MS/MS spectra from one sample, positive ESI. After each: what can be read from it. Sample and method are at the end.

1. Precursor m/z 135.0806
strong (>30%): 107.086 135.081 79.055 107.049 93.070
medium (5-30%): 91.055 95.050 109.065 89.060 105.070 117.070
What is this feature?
C9H10O, [M+H]+: Cinnamic alcohol or an isomer (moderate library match). OCC=Cc1ccccc1. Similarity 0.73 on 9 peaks. Observed at 4.3 min.
Assigned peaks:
- m/z 79.055 C6H7+ (loss of C3H4O)
- m/z 91.055 C7H7+ (loss of C2H4O)
- m/z 93.070 C7H9+ (loss of C2H2O)
- m/z 105.070 C8H9+ (loss of CH2O)
- m/z 107.049 C7H7O+ (loss of C2H4)
- m/z 107.086 C8H11+ (loss of CO)
- m/z 109.065 C7H9O+ (loss of C2H2)
- m/z 117.070 C9H9+ (loss of H2O)
- m/z 135.081 C9H11O+ (precursor)

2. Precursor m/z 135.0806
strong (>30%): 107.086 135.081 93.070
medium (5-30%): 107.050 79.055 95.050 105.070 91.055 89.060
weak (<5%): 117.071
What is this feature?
C9H10O, [M+H]+: Cinnamic alcohol or an isomer (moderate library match). OCC=Cc1ccccc1. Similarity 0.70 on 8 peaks. Observed at 5.6 min.
Assigned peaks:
- m/z 79.055 C6H7+ (loss of C3H4O)
- m/z 91.055 C7H7+ (loss of C2H4O)
- m/z 93.070 C7H9+ (loss of C2H2O)
- m/z 105.070 C8H9+ (loss of CH2O)
- m/z 107.050 C7H7O+ (loss of C2H4)
- m/z 107.086 C8H11+ (loss of CO)
- m/z 117.071 C9H9+ (loss of H2O)
- m/z 135.081 C9H11O+ (precursor)

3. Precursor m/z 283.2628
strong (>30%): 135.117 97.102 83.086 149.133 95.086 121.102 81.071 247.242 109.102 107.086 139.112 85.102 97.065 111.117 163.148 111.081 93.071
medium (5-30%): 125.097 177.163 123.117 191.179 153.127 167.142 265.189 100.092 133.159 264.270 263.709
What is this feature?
Level 3: C18H34O2 | [M+H]+ | FA 18:1 or isomer. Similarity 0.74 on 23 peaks. Observed at 7.1 min.
Assigned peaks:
- m/z 81.071 C6H9+
- m/z 83.086 C6H11+
- m/z 85.102 C6H13+
- m/z 93.071 C7H9+
- m/z 95.086 C7H11+
- m/z 97.065 C6H9O+
- m/z 97.102 C7H13+
- m/z 107.086 C8H11+
- m/z 109.102 C8H13+
- m/z 111.081 C7H11O+
- m/z 111.117 C8H15+
- m/z 121.102 C9H13+
- m/z 123.117 C9H15+
- m/z 125.097 C8H13O+
- m/z 135.117 C10H15+
- m/z 139.112 C9H15O+
- m/z 149.133 C11H17+
- m/z 247.242 C18H31+ (loss of 2 H2O)

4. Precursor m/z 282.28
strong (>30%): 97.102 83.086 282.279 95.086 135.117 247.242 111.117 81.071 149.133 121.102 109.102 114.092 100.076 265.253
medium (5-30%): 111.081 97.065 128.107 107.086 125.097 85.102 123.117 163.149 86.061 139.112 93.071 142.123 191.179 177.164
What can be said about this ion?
C18H35NO, seen as [M+H]+: FA 18:1 amide. The chain is known only by its carbons and double bonds. Observed at 7.9 min.
Assigned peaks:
- m/z 81.071 C6H9+
- m/z 83.086 C6H11+
- m/z 85.102 C6H13+
- m/z 86.061 C4H8NO+
- m/z 93.071 C7H9+
- m/z 95.086 C7H11+
- m/z 97.065 C6H9O+
- m/z 97.102 C7H13+
- m/z 100.076 C5H10NO+
- m/z 107.086 C8H11+
- m/z 109.102 C8H13+
- m/z 111.081 C7H11O+
- m/z 111.117 C8H15+
- m/z 114.092 C6H12NO+
- m/z 121.102 C9H13+
- m/z 123.117 C9H15+
- m/z 125.097 C8H13O+
- m/z 128.107 C7H14NO+
- m/z 135.117 C10H15+
- m/z 139.112 C9H15O+
- m/z 142.123 C8H16NO+
- m/z 149.133 C11H17+
- m/z 247.242 C18H31+ (loss of H2O + NH3)
- m/z 265.253 C18H33O+ (loss of NH3)
- m/z 282.279 C18H36NO+ (precursor)

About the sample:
Instrument: Q Exactive
Run type: standard
Material: mixture of 137 standard compounds
Method: Q Exactive
Dose: 10 nM
Project: 137 Standarts QE No Background
